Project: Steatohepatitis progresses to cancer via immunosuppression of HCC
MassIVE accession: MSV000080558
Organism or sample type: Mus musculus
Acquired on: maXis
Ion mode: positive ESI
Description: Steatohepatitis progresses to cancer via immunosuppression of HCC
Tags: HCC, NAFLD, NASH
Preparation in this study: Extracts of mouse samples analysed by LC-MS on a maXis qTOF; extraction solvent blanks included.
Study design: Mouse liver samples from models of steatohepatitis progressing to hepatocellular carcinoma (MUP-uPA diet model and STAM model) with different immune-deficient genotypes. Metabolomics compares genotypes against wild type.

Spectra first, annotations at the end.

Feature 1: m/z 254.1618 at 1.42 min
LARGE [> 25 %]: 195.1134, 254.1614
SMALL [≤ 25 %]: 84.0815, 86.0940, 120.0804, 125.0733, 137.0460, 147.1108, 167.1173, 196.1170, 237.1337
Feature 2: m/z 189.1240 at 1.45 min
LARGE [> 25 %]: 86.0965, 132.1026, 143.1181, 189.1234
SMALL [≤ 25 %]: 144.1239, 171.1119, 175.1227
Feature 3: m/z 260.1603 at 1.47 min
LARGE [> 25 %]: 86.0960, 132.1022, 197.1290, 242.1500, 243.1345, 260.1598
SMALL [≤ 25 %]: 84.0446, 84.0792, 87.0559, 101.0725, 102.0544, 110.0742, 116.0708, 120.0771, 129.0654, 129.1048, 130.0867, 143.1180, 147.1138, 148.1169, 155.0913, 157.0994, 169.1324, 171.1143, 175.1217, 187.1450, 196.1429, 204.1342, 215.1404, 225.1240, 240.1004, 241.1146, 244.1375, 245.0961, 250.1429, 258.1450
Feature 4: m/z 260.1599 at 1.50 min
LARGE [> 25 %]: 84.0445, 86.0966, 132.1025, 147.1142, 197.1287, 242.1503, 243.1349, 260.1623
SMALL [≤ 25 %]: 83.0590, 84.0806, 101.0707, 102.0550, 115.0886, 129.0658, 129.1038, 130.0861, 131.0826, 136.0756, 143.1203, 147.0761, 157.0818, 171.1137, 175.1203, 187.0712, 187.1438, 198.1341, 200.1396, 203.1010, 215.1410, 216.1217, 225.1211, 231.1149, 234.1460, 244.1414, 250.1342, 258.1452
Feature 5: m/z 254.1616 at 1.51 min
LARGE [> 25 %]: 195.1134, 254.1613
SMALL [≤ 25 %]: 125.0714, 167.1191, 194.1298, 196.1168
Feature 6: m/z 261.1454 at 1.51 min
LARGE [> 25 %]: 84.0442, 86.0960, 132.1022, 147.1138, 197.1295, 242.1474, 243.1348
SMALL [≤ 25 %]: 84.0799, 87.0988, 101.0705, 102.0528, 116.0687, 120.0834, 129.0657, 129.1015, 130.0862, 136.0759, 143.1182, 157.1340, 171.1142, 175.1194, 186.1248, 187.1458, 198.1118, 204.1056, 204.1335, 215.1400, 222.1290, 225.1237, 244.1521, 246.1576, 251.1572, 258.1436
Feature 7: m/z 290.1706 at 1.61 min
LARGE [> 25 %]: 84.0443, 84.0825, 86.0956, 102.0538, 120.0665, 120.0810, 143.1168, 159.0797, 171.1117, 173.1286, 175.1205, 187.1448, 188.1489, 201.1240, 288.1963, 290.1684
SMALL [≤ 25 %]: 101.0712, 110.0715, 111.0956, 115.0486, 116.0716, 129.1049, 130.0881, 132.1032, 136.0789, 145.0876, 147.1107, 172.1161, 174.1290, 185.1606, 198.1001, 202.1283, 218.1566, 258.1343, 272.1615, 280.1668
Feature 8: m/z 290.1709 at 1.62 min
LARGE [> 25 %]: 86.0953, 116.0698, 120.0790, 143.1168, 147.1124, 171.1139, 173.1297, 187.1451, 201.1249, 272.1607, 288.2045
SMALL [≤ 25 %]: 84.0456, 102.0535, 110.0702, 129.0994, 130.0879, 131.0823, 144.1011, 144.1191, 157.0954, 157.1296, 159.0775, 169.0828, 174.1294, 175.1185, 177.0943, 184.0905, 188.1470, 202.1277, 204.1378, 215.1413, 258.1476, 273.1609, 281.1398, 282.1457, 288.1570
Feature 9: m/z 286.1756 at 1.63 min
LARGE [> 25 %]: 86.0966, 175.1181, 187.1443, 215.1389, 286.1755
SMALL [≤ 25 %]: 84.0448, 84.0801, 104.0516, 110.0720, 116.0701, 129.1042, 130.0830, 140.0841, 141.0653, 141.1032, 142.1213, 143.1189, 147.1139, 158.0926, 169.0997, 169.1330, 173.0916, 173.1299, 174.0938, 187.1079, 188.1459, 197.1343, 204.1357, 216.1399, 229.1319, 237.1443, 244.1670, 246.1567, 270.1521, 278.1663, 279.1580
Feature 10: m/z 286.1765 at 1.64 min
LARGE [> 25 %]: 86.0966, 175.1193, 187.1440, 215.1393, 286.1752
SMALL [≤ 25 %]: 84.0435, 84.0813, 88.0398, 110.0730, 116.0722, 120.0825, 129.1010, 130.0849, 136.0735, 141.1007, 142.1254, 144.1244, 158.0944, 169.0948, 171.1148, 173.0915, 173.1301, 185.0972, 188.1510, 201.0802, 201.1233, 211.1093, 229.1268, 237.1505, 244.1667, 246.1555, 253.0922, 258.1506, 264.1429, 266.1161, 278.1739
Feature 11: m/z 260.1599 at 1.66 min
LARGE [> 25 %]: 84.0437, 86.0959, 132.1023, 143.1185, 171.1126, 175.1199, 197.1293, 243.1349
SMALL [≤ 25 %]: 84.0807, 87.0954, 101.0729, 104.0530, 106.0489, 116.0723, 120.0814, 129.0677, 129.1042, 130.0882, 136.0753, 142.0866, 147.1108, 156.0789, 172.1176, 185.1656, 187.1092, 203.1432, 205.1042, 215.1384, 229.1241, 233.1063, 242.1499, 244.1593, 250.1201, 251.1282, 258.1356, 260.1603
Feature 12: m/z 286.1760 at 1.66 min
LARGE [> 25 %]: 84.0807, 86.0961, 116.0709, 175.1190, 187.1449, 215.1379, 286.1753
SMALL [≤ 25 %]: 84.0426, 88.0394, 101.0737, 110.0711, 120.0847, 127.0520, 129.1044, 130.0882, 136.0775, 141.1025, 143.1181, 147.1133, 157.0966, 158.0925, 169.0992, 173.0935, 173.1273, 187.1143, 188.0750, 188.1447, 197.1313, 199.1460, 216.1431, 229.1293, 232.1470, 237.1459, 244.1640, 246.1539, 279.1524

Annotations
1 (254.1618): C11H20N5O2+; most likely C11H19N5O2 as [M+H]+. No structure assigned. Class: Carboxylic acids and derivatives. (p = 0.94).
Fragment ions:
84.0815 C5H10N+
120.0804 C8H10N+
137.0460 C5H5N4O+
167.1173 C9H15N2O+ loss of C2H5N3O
195.1134 C10H15N2O2+ loss of CH5N3
237.1337 C11H17N4O2+ loss of NH3
254.1614 C11H20N5O2+ (precursor)
Ranked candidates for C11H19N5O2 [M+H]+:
Verpacamide A, NC(N)=NCCCC1NC(=O)C2CCCN2C1=O 51%
not listed 49%
2 (189.1240): C8H17N2O3+; most likely C8H16N2O3 as [M+H]+. No structure assigned. Class: Carboxylic acids and derivatives.
Fragment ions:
86.0965 C5H12N+
132.1026 C6H14NO2+ loss of C2H3NO
143.1181 C7H15N2O+ loss of CH2O2
171.1119 C8H15N2O2+ loss of H2O
189.1234 C8H17N2O3+ (precursor)
Ranked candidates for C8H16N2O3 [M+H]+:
Gly-Ile, CCC(C)C(NC(=O)CN)C(=O)O 17%
not listed 83%
3 (260.1603): C11H22N3O4+; most likely C11H21N3O4 as [M+H]+. No structure assigned. Class: Carboxylic acids and derivatives.
Fragment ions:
84.0446 C4H6NO+
84.0792 C5H10N+
86.0960 C5H12N+
87.0559 C3H7N2O+
101.0725 C4H9N2O+
102.0544 C4H8NO2+
116.0708 C5H10NO2+
120.0771 C3H10N3O2+
129.0654 C5H9N2O2+
130.0867 C6H12NO2+
132.1022 C6H14NO2+
143.1180 C7H15N2O+
147.1138 C6H15N2O2+
169.1324 C9H17N2O+ loss of C2H5NO3
171.1143 C8H15N2O2+ loss of C3H7NO2
187.1450 C9H19N2O2+ loss of C2H3NO2
196.1429 C10H18N3O+ loss of CH2O2 + H2O
197.1290 C10H17N2O2+ loss of CH5NO2
204.1342 C8H18N3O3+ loss of C3H4O
215.1404 C10H19N2O3+ loss of CH3NO
225.1240 C11H17N2O3+ loss of H2O + NH3
242.1500 C11H20N3O3+ loss of H2O
243.1345 C11H19N2O4+ loss of NH3
260.1598 C11H22N3O4+ (precursor)
4 (260.1599): C11H22N3O4+; most likely C11H21N3O4 as [M+H]+. No structure assigned. Class: Carboxylic acids and derivatives. (p = 0.95).
Fragment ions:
83.0590 C4H7N2+
84.0445 C4H6NO+
84.0806 C5H10N+
86.0966 C5H12N+
101.0707 C4H9N2O+
102.0550 C4H8NO2+
129.0658 C5H9N2O2+
130.0861 C6H12NO2+
131.0826 C5H11N2O2+
132.1025 C6H14NO2+
136.0756 C8H10NO+
147.0761 C5H11N2O3+
147.1142 C6H15N2O2+
171.1137 C8H15N2O2+ loss of C3H7NO2
187.0712 C7H11N2O4+ loss of C4H11N
187.1438 C9H19N2O2+ loss of C2H3NO2
197.1287 C10H17N2O2+ loss of CH5NO2
200.1396 C9H18N3O2+ loss of C2H4O2
203.1010 C8H15N2O4+ loss of C3H7N
215.1410 C10H19N2O3+ loss of CH3NO
216.1217 C10H18NO4+ loss of CH4N2
225.1211 C11H17N2O3+ loss of H2O + NH3
234.1460 C9H20N3O4+ loss of C2H2
242.1503 C11H20N3O3+ loss of H2O
243.1349 C11H19N2O4+ loss of NH3
260.1623 C11H22N3O4+ (precursor)
5 (254.1616): C11H20N5O2+; most likely C11H19N5O2 as [M+H]+. No structure assigned. Class: Carboxylic acids and derivatives. (p = 0.96).
Fragment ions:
125.0714 C6H9N2O+
167.1191 C9H15N2O+ loss of C2H5N3O
194.1298 C10H16N3O+ loss of CH4N2O
195.1134 C10H15N2O2+ loss of CH5N3
254.1613 C11H20N5O2+ (precursor)
Ranked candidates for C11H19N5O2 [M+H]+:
Verpacamide A, NC(N)=NCCCC1NC(=O)C2CCCN2C1=O 59%
not listed 41%
6 (261.1454): C11H21N2O5+; most likely C11H20N2O5 as [M+H]+. No structure assigned. Class: Carboxylic acids and derivatives.
Fragment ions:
84.0442 C4H6NO+
84.0799 C5H10N+
86.0960 C5H12N+
101.0705 C4H9N2O+
129.0657 C5H9N2O2+
129.1015 C6H13N2O+
130.0862 C6H12NO2+
132.1022 C6H14NO2+
136.0759 C8H10NO+
143.1182 C7H15N2O+
147.1138 C6H15N2O2+
157.1340 C8H17N2O+
171.1142 C8H15N2O2+ loss of C3H6O3
187.1458 C9H19N2O2+ loss of C2H2O3
197.1295 C10H17N2O2+ loss of CH2O2 + H2O
198.1118 C10H16NO3+ loss of CH5NO2
215.1400 C10H19N2O3+ loss of CH2O2
225.1237 C11H17N2O3+ loss of 2 H2O
243.1348 C11H19N2O4+ loss of H2O
Ranked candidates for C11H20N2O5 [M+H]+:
Glu-Leu, CC(C)CC(NC(=O)C(N)CCC(=O)O)C(=O)O 8%
glutamylisoleucine, CCC(C)C(NC(=O)C(N)CCC(=O)O)C(=O)O 6%
not listed 86%
7 (290.1706): C12H24N3O5+; most likely C12H23N3O5 as [M+H]+. No structure assigned.
Fragment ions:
84.0443 C4H6NO+
86.0956 C5H12N+
101.0712 C4H9N2O+
102.0538 C4H8NO2+
110.0715 C5H8N3+
115.0486 C4H7N2O2+
116.0716 C5H10NO2+
120.0665 C4H10NO3+
120.0810 C8H10N+
132.1032 C6H14NO2+
143.1168 C7H15N2O+
159.0797 C11H11O+
171.1117 C8H15N2O2+
173.1286 C8H17N2O2+
187.1448 C9H19N2O2+
201.1240 C9H17N2O3+ loss of C3H7NO2
272.1615 C12H22N3O4+ loss of H2O
290.1684 C12H24N3O5+ (precursor)
8 (290.1709): C12H24N3O5+; most likely C12H23N3O5 as [M+H]+. No structure assigned. (p = 0.93).
Fragment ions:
84.0456 C4H6NO+
86.0953 C5H12N+
102.0535 C4H8NO2+
110.0702 C5H8N3+
116.0698 C5H10NO2+
120.0790 C8H10N+
131.0823 C5H11N2O2+
143.1168 C7H15N2O+
144.1011 C7H14NO2+
147.1124 C6H15N2O2+
157.0954 C7H13N2O2+
159.0775 C6H11N2O3+
169.0828 C4H13N2O5+
171.1139 C8H15N2O2+
173.1297 C8H17N2O2+
187.1451 C9H19N2O2+
201.1249 C9H17N2O3+ loss of C3H7NO2
272.1607 C12H22N3O4+ loss of H2O
9 (286.1756): The ion is C13H24N3O4+. (p = 0.93).
Fragment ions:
84.0448 C4H6NO+
84.0801 C5H10N+
86.0966 C5H12N+
110.0720 C5H8N3+
116.0701 C5H10NO2+
141.0653 C6H9N2O2+
141.1032 C7H13N2O+
142.1213 C8H16NO+
143.1189 C7H15N2O+
147.1139 C6H15N2O2+
158.0926 C6H12N3O2+
169.1330 C9H17N2O+
173.0916 C7H13N2O3+
173.1299 C8H17N2O2+
187.1079 C8H15N2O3+ loss of C5H9NO
187.1443 C9H19N2O2+ loss of C4H5NO2
215.1389 C10H19N2O3+ loss of C3H5NO
286.1755 C13H24N3O4+ (precursor)
10 (286.1765): The ion is C13H24N3O4+. (p = 0.93).
Fragment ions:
84.0435 C4H6NO+
84.0813 C5H10N+
86.0966 C5H12N+
88.0398 C3H6NO2+
129.1010 C6H13N2O+
130.0849 C6H12NO2+
141.1007 C7H13N2O+
173.0915 C7H13N2O3+
187.1440 C9H19N2O2+ loss of C4H5NO2
201.1233 C9H17N2O3+ loss of C4H7NO
211.1093 C10H15N2O3+ loss of C3H9NO
215.1393 C10H19N2O3+ loss of C3H5NO
286.1752 C13H24N3O4+ (precursor)
11 (260.1599): C11H22N3O4+; most likely C11H21N3O4 as [M+H]+. No structure assigned. (p = 0.89).
Fragment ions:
84.0437 C4H6NO+
84.0807 C5H10N+
86.0959 C5H12N+
106.0489 C3H8NO3+
120.0814 C8H10N+
132.1023 C6H14NO2+
136.0753 C8H10NO+
142.0866 C7H12NO2+
143.1185 C7H15N2O+
171.1126 C8H15N2O2+ loss of C3H7NO2
185.1656 C10H21N2O+ loss of CHNO3
187.1092 C8H15N2O3+ loss of C3H7NO
197.1293 C10H17N2O2+ loss of CH5NO2
215.1384 C10H19N2O3+ loss of CH3NO
242.1499 C11H20N3O3+ loss of H2O
243.1349 C11H19N2O4+ loss of NH3
260.1603 C11H22N3O4+ (precursor)
12 (286.1760): The ion is C13H24N3O4+.
Fragment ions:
84.0426 C4H6NO+
84.0807 C5H10N+
86.0961 C5H12N+
88.0394 C3H6NO2+
110.0711 C5H8N3+
116.0709 C5H10NO2+
141.1025 C7H13N2O+
143.1181 C7H15N2O+
147.1133 C6H15N2O2+
157.0966 C7H13N2O2+
158.0925 C6H12N3O2+
173.0935 C7H13N2O3+
173.1273 C8H17N2O2+
187.1449 C9H19N2O2+ loss of C4H5NO2
215.1379 C10H19N2O3+ loss of C3H5NO
244.1640 C11H22N3O3+ loss of C2H2O
286.1753 C13H24N3O4+ (precursor)
